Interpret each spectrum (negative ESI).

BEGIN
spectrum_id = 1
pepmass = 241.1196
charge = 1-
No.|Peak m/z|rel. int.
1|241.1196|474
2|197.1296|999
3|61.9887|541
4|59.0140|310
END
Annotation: Ion formula C11H17N2O4-; adduct and structure open. (p = 0.98). Elutes at 3.2 min. CE 77.
Assigned peaks: m/z 59.0140 C2H3O2-; m/z 197.1296 C10H17N2O2-; m/z 241.1196 precursor

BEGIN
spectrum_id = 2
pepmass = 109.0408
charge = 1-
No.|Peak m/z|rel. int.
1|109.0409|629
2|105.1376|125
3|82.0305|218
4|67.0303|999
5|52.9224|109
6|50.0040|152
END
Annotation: Ion C5H5N2O-, likely [M-H]- of C5H6N2O; structure open. (p = 0.97). Elutes at 3.2 min. CE 77.
Possible structures for C5H6N2O [M-H]- (probability): N-[(Z)-2-cyanoethenyl]acetamide, CC(=O)NC=CC#N (0.36); N-(1-cyanoethenyl)acetamide, C=C(C#N)NC(C)=O (0.12); 1-Acetylimidazole, CC(=O)n1ccnc1 (0.04); none of these (0.48)
Assigned peaks: m/z 50.0040 C3N-; m/z 67.0303 C3H3N2-; m/z 82.0305 C4H4NO-; m/z 109.0409 precursor

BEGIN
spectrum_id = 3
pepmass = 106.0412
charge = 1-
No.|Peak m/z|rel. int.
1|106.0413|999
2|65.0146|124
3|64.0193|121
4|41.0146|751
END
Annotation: Ion C5H4N3-, likely [M-H]- of C5H5N3; structure open. (p = 0.90). Elutes at 3.2 min. CE 77.
Possible structures for C5H5N3 [M-H]- (probability): 5-ethynyl-1H-imidazol-2-amine, C#Cc1cnc(N)[nH]1 (0.11); CC(CC#N)=NC#N (in silico) (0.04); none of these (0.85)
Assigned peaks: m/z 64.0193 C4H2N-; m/z 65.0146 C3HN2-; m/z 106.0413 precursor

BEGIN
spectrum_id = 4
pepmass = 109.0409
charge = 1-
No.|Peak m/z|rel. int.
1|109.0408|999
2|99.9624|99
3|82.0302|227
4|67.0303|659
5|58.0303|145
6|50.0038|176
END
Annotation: Ion formula C5H5N2O-; adduct and structure open. (p = 1.00). Elutes at 3.1 min. CE 77.
Assigned peaks: m/z 50.0038 C3N-; m/z 67.0303 C3H3N2-; m/z 82.0302 C4H4NO-; m/z 109.0408 precursor

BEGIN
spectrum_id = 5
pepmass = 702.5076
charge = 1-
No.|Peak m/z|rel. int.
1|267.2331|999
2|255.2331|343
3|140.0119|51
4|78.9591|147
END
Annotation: Head-group and chain ions give phosphatidylethanolamine: PE 16:0_17:1, C38H74NO8P, [M-H]-. Elutes at 3.2 min. CE 77.
Assigned peaks: m/z 78.9591 O3P-; m/z 140.0119 C2H7NO4P-; m/z 255.2331 C16H31O2-; m/z 267.2331 C17H31O2-

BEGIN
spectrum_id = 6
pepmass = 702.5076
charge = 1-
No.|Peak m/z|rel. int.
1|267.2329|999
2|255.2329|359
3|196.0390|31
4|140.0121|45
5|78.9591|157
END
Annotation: Head-group and chain ions give phosphatidylethanolamine: PE 16:0_17:1, C38H74NO8P, [M-H]-. Elutes at 3.2 min. CE 77.
Assigned peaks: m/z 78.9591 O3P-; m/z 140.0121 C2H7NO4P-; m/z 255.2329 C16H31O2-; m/z 267.2329 C17H31O2-

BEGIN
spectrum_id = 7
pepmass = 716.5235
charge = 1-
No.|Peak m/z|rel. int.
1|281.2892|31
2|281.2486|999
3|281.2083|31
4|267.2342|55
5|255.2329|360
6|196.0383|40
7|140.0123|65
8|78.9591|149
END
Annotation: Lipid: PE 16:0_18:1 (C39H76NO8P, [M-H]-). Elutes at 3.1 min. CE 77.
Assigned peaks: m/z 78.9591 O3P-; m/z 140.0123 C2H7NO4P-; m/z 255.2329 C16H31O2-; m/z 267.2342 C17H31O2-; m/z 281.2486 C18H33O2-

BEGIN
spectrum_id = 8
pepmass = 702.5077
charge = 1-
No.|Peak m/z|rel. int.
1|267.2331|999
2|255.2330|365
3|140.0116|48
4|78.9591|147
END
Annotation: Fragments are those of a phosphatidylethanolamine. Mass fits PE 16:0_17:1, C38H74NO8P, as [M-H]-. Double-bond positions are not determined. Elutes at 3.1 min. CE 77.
Assigned peaks: m/z 78.9591 O3P-; m/z 140.0116 C2H7NO4P-; m/z 255.2330 C16H31O2-; m/z 267.2331 C17H31O2-

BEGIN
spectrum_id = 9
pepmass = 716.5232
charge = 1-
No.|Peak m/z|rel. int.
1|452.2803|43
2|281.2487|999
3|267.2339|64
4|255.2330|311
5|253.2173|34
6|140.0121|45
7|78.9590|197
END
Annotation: Level 3: PE 16:0_18:1 | C39H76NO8P | [M-H]-. Elutes at 3.2 min. CE 77.
Assigned peaks: m/z 78.9590 O3P-; m/z 140.0121 C2H7NO4P-; m/z 255.2330 C16H31O2-; m/z 267.2339 C17H31O2-; m/z 281.2487 C18H33O2-; m/z 452.2803 C21H43NO7P-

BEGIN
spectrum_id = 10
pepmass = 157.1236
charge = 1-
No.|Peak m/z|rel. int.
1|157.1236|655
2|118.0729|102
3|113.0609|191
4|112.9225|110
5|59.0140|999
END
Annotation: Ion C9H17O2-, likely [M-H]- of C9H18O2; structure open. (p = 0.98). Elutes at 3.1 min. CE 77.
Assigned peaks: m/z 59.0140 C2H3O2-; m/z 113.0609 C6H9O2-; m/z 157.1236 precursor

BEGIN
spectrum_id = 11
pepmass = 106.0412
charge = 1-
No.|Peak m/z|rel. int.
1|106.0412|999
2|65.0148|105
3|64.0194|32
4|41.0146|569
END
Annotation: Ion C5H4N3-, likely [M-H]- of C5H5N3; structure open. (p = 0.90). Elutes at 3.1 min. CE 77.
Possible structures for C5H5N3 [M-H]- (probability): 5-ethynyl-1H-imidazol-2-amine, C#Cc1cnc(N)[nH]1 (0.11); CC(CC#N)=NC#N (in silico) (0.04); none of these (0.85)
Assigned peaks: m/z 64.0194 C4H2N-; m/z 65.0148 C3HN2-; m/z 106.0412 precursor

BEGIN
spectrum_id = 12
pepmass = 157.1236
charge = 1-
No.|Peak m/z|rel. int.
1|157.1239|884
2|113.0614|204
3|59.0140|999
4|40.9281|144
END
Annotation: Ion C9H17O2-, likely [M-H]- of C9H18O2; structure open. (p = 0.93). Elutes at 3.1 min. CE 77.
Possible structures for C9H18O2 [M-H]- (probability): Heptyl acetate, CCCCCCCOC(C)=O (0.28); none of these (0.72)
Assigned peaks: m/z 59.0140 C2H3O2-; m/z 113.0614 C6H9O2-; m/z 157.1239 precursor

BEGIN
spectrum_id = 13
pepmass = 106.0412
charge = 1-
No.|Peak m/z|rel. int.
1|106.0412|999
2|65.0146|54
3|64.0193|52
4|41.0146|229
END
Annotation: Ion formula C5H4N3-; adduct and structure open. (p = 1.00). Elutes at 3.1 min. CE 77.
Assigned peaks: m/z 64.0193 C4H2N-; m/z 65.0146 C3HN2-; m/z 106.0412 precursor

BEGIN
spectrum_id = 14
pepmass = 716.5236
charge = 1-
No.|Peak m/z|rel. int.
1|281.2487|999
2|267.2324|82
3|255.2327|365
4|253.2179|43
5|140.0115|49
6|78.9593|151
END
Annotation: Fragments are those of a phosphatidylethanolamine. Mass fits PE 16:0_18:1, C39H76NO8P, as [M-H]-. Double-bond positions are not determined. Elutes at 3.2 min. CE 77.
Assigned peaks: m/z 78.9593 O3P-; m/z 140.0115 C2H7NO4P-; m/z 253.2179 C16H29O2-; m/z 255.2327 C16H31O2-; m/z 267.2324 C17H31O2-; m/z 281.2487 C18H33O2-

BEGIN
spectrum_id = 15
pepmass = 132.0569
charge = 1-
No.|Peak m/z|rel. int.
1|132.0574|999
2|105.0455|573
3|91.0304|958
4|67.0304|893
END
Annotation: Ion C7H6N3-, likely [M-H]- of C7H7N3; structure open. (p = 0.99). Elutes at 3.1 min. CE 77.
Possible structures for C7H7N3 [M-H]- (probability): 4-(1H-imidazol-5-yl)but-3-enenitrile, N#CCC=Cc1cnc[nH]1 (0.05); 3-(cyanomethyl)pentanedinitrile, N#CCC(CC#N)CC#N (0.05); 1-(1H-pyrrol-2-yl)imidazole, c1c[nH]c(-n2ccnc2)c1 (0.04); none of these (0.86)
Assigned peaks: m/z 67.0304 C3H3N2-; m/z 91.0304 C5H3N2-; m/z 105.0455 C6H5N2-; m/z 132.0574 precursor

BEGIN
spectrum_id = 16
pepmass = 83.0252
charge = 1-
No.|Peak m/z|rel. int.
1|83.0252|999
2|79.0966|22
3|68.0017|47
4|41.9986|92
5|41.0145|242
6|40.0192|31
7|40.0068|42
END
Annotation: Ion formula C3H3N2O-; adduct and structure open. (p = 1.00). Elutes at 3.1 min. CE 77.
Assigned peaks: m/z 40.0192 C2H2N-; m/z 41.9986 CNO-; m/z 68.0017 C2N2O-•; m/z 83.0252 precursor

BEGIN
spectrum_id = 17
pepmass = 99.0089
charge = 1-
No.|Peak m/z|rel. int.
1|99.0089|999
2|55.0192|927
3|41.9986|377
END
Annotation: Ion C4H3O3-, likely [M-H]- of C4H4O3; structure open. (p = 0.99). Elutes at 3.2 min. CE 77.
Possible structures for C4H4O3 [M-H]- (probability): Succinic anhydride, O=C1CCC(=O)O1 (0.33); 4-oxobut-3-enoic acid, O=C=CCC(=O)O (0.05); 3-methyloxirene-2-carboxylic acid, CC1=C(C(=O)O)O1 (0.04); 2H-oxete-3-carboxylic acid, O=C(O)C1=COC1 (0.04); none of these (0.54)
Assigned peaks: m/z 55.0192 C3H3O-; m/z 99.0089 precursor

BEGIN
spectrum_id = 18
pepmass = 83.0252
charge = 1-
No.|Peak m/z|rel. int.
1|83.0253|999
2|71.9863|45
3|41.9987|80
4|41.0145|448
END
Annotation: Ion formula C3H3N2O-; adduct and structure open. (p = 1.00). Elutes at 3.2 min. CE 77.
Possible structures for C3H4N2O [M-H]- (probability): 1,3-Dihydroimidazol-2-one, O=c1[nH]cc[nH]1 (0.28); Cyanoacetamide, N#CCC(N)=O (0.05); 4H-1,3-oxazol-5-imine, N=C1CN=CO1 (0.04); none of these (0.63)
Assigned peaks: m/z 41.9987 CNO-; m/z 83.0253 precursor

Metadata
Source: Escherichia coli
Instrument: Thermo Orbitrap Exploris 240
Sample: treatment: untreated growth control; time: 4 h; material: bacterial cell pellet; strain: clinical isolate
Study: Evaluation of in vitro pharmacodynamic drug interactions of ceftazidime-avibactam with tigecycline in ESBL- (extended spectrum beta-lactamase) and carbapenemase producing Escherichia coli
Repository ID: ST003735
